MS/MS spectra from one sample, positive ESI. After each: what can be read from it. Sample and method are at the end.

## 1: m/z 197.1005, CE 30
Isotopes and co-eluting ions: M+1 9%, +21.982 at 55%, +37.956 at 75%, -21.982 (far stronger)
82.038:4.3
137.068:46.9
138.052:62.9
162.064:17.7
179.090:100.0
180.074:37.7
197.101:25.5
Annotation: Arginine, C6H14N4O2, [M+Na]+, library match (level 2). SMILES O=C(O)C(N)CCCNC(=N)N Isomers are not excluded. Compound class: Organic acids and derivatives > Carboxylic acids and derivatives. Observed at 1.3 min.
Fragment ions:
  137.068: C5H10N2NaO+ loss of CH4N2O
  138.052: C5H9NNaO2+ loss of CH5N3
  179.090: C6H12N4NaO+ loss of H2O
  180.074: C6H11N3NaO2+ loss of NH3
  197.101: C6H14N4NaO2+ precursor

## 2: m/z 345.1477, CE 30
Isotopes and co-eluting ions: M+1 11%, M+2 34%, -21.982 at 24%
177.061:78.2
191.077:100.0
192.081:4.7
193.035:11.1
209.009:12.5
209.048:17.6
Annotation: Unassigned. Observed at 1.3 min.

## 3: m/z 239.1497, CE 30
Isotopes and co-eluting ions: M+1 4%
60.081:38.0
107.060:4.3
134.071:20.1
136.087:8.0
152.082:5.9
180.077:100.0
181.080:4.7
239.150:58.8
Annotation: Ion formula C11H19N4O2+; adduct and structure open. Class: Carboxylic acids and derivatives. Observed at 1.3 min.
Fragment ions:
  60.081: C3H10N+
  107.060: C6H7N2+
  134.071: C7H8N3+
  136.087: C7H10N3+
  152.082: C7H10N3O+ loss of C4H9NO
  180.077: C8H10N3O2+ loss of C3H9N
  239.150: C11H19N4O2+ precursor

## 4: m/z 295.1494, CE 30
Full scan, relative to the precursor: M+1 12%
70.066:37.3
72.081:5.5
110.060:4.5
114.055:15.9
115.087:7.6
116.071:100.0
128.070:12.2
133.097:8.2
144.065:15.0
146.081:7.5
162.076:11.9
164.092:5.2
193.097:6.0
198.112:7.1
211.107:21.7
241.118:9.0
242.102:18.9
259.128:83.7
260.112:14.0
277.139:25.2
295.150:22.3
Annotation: Ion C11H23N2O7+, likely [M+H]+ of C11H22N2O7; structure open. Class: Carboxylic acids and derivatives. Observed at 1.3 min.
Fragment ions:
  70.066: C4H8N+
  72.081: C4H10N+
  110.060: C6H8NO+
  114.055: C5H8NO2+
  115.087: C5H11N2O+
  116.071: C5H10NO2+
  128.070: C6H10NO2+
  133.097: C5H13N2O2+
  144.065: C6H10NO3+
  146.081: C6H12NO3+
  162.076: C6H12NO4+
  164.092: C6H14NO4+
  193.097: C10H13N2O2+
  198.112: C10H16NO3+ loss of CH7NO4
  211.107: C10H15N2O3+ loss of CH8O4
  241.118: C11H17N2O4+ loss of 3 H2O
  242.102: C11H16NO5+ loss of 2 H2O + NH3
  259.128: C11H19N2O5+ loss of 2 H2O
  260.112: C11H18NO6+ loss of H2O + NH3
  277.139: C11H21N2O6+ loss of H2O
  295.150: C11H23N2O7+ precursor
Ranked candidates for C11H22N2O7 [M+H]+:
  NCCCC(NCC(=O)C(O)C(O)C(O)CO)C(=O)O (15%)
  NC(CCCNCC(=O)C(O)C(O)C(O)CO)C(=O)O (in silico) (12%)
  NC(CCCNCC1(O)OCC(O)C(O)C1O)C(=O)O (4%)
  none of these (69%)

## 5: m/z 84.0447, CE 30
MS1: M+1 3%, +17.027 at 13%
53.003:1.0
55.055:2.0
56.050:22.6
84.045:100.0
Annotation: Unknown. Observed at 1.1 min.

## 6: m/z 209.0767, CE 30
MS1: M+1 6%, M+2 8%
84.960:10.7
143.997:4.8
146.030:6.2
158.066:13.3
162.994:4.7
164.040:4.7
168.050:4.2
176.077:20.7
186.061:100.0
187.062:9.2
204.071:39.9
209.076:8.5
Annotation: Not annotated. Observed at 1.2 min.

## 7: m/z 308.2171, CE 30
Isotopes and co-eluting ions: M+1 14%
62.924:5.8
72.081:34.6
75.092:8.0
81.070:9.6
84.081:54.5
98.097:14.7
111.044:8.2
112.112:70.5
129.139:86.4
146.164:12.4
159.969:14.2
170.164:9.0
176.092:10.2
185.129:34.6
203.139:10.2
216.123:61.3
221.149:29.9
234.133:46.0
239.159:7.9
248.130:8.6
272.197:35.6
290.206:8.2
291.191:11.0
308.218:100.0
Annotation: Ion C13H30N3O5+, likely [M+H]+ of C13H29N3O5; structure open. Class: Organooxygen compounds. Observed at 1.1 min.
Fragment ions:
  72.081: C4H10N+
  75.092: C3H11N2+
  81.070: C6H9+
  84.081: C5H10N+
  98.097: C6H12N+
  111.044: C6H7O2+
  112.112: C7H14N+
  129.139: C7H17N2+
  176.092: C7H14NO4+
  203.139: C9H19N2O3+
  216.123: C10H18NO4+ loss of C3H12N2O
  221.149: C9H21N2O4+ loss of C4H9NO
  234.133: C10H20NO5+ loss of C3H10N2
  272.197: C13H26N3O3+ loss of 2 H2O
  291.191: C13H27N2O5+ loss of NH3
  308.218: C13H30N3O5+ precursor

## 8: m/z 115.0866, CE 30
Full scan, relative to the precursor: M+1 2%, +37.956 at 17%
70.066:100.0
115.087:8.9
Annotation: Ion formula C5H11N2O+; adduct and structure open. Class: Carboxylic acids and derivatives. Observed at 1.3 min.
Fragment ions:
  70.066: C4H8N+ loss of CH3NO
  115.087: C5H11N2O+ precursor
Ranked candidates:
  3-aminopiperidin-2-one, NC1CCCNC1=O as [M+H]+ (34%)
  Ornithine, NCCCC(N)C(=O)O as [M+H-H2O]+ (28%)
  prolinamide, NC(=O)C1CCCN1 as [M+H]+ (7%)
  none of these (31%)

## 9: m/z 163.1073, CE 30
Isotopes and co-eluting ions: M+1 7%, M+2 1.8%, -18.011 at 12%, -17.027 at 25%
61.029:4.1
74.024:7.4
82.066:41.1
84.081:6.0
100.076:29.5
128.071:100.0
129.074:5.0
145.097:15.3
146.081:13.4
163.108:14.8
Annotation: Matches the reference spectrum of 5-hydroxylysine. Formula C6H14N2O3, ion [M+H]+, structure NCC(O)CCC(N)C(=O)O. A positional isomer or stereoisomer could give the same spectrum. Class: Organic acids and derivatives / Carboxylic acids and derivatives. Observed at 1.3 min.
Fragment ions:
  74.024: C2H4NO2+ loss of C4H11NO
  82.066: C5H8N+ loss of CH7NO3
  84.081: C5H10N+ loss of CH5NO3
  100.076: C5H10NO+ loss of CH5NO2
  128.071: C6H10NO2+ loss of H2O + NH3
  145.097: C6H13N2O2+ loss of H2O
  146.081: C6H12NO3+ loss of NH3
  163.108: C6H15N2O3+ precursor

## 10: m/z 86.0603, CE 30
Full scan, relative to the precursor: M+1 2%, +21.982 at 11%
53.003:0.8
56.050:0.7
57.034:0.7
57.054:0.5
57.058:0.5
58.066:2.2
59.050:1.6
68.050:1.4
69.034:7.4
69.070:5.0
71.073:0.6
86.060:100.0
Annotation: Ion C4H8NO+, likely [M+H]+ of C4H7NO; structure open. Observed at 0.6 min.
Fragment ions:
  56.050: C3H6N+ loss of CH2O
  57.034: C3H5O+ loss of CH3N
  58.066: C3H8N+ loss of CO
  59.050: C3H7O+ loss of HCN
  68.050: C4H6N+ loss of H2O
  69.034: C4H5O+ loss of NH3
  86.060: C4H8NO+ precursor
Ranked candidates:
  2-Pyrrolidinone, OC1=NCCC1 as [M+H]+ (12%)
  gamma-Aminobutyric acid, NCCCC(=O)O as [M+H-H2O]+ (4%)
  none of these (84%)

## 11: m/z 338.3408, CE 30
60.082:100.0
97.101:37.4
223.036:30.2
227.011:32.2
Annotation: Ion formula C22H44NO+; adduct and structure open. Observed at 0.6 min.
Fragment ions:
  60.082: C3H10N+
  97.101: C7H13+

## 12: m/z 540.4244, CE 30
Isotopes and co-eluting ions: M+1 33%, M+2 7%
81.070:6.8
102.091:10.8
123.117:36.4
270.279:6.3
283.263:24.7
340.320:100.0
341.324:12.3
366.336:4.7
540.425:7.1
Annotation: Ion formula C31H58NO6+; adduct and structure open. Class: Fatty Acyls. Observed at 0.5 min.
Fragment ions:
  81.070: C6H9+
  102.091: C5H12NO+
  123.117: C9H15+
  270.279: C17H36NO+
  283.263: C18H35O2+
  340.320: C21H42NO2+
  540.425: C31H58NO6+ precursor

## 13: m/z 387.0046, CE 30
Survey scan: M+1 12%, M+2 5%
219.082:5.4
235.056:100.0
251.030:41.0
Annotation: Unknown. Observed at 1.4 min.

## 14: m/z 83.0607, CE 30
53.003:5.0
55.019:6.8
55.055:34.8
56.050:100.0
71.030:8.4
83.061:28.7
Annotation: Unknown. Observed at 1.0 min.

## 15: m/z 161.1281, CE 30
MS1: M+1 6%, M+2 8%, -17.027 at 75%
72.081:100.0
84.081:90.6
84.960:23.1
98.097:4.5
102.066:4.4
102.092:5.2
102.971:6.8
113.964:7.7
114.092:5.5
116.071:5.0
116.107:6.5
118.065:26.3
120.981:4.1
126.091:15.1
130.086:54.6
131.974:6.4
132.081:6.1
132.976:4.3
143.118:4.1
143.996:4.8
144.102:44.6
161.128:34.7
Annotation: Ion formula C7H17N2O2+; adduct and structure open. Class: Carboxylic acids and derivatives. Observed at 1.3 min.
Fragment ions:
  72.081: C4H10N+ loss of C3H7NO2
  84.081: C5H10N+ loss of C2H7NO2
  98.097: C6H12N+ loss of CH5NO2
  102.092: C5H12NO+ loss of C2H5NO
  114.092: C6H12NO+ loss of CH5NO
  116.071: C5H10NO2+ loss of C2H7N
  116.107: C6H14NO+ loss of CH3NO
  126.091: C7H12NO+ loss of H2O + NH3
  130.086: C6H12NO2+ loss of CH5N
  143.118: C7H15N2O+ loss of H2O
  144.102: C7H14NO2+ loss of NH3
  161.128: C7H17N2O2+ precursor

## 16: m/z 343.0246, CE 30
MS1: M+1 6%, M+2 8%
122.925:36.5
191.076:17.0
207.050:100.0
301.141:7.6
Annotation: Unknown. Observed at 1.3 min.

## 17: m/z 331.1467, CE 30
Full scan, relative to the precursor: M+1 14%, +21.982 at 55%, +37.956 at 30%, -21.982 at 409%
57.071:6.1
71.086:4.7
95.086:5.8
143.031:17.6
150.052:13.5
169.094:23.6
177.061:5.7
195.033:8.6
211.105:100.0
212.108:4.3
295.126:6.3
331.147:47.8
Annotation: Ion C12H24N2NaO7+, likely [M+Na]+ of C12H24N2O7; structure open. Observed at 1.3 min.
Fragment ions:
  57.071: C4H9+
  71.086: C5H11+
  95.086: C7H11+
  143.031: C4H8NaO4+
  150.052: C6H9NNaO2+
  169.094: C6H14N2NaO2+
  211.105: C8H16N2NaO3+
  331.147: C12H24N2NaO7+ precursor
Ranked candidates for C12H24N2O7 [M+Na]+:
  NC(CCCCNC(C=O)C(O)C(O)C(O)CO)C(=O)O (16%)
  NC(CCCCNC1OC(CO)C(O)C(O)C1O)C(=O)O (8%)
  NCCCCC(NC(C=O)C(O)C(O)C(O)CO)C(=O)O (in silico) (5%)
  Glucoselysine, NC(CCCCNC1C(O)OC(CO)C(O)C1O)C(=O)O (3%)
  none of these (68%)

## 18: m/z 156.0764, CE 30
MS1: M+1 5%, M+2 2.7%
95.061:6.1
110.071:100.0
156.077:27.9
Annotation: C6H9N3O2, seen as [M+H]+; assigned to histidine, NC(Cc1c[nH]cn1)C(=O)O. Class: Carboxylic acids and derivatives. Observed at 1.3 min.
Fragment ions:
  95.061: C5H7N2+ loss of CH3NO2
  110.071: C5H8N3+ histidine immonium
  156.077: C6H10N3O2+ precursor
Ranked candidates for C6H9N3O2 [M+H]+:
  histidine, NC(Cc1c[nH]cn1)C(=O)O (90%)
  none of these (10%)

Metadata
Sample origin: Mus musculus
MS platform: Thermo Q Exactive Orbitrap
Study design: Mice underwent unilateral renal ischemia-reperfusion (UIR) or sham surgery, then received FG4592 or vehicle daily for 18 days. Kidney metabolomes at day 21 were compared to study the AKI to CKD transition and the effect of FG4592.
Treatment: unilateral ischemia-reperfusion (UIR)
Time: day 21 after surgery
Method: positive mode
Material: kidney
Strain: C57BL/6
Data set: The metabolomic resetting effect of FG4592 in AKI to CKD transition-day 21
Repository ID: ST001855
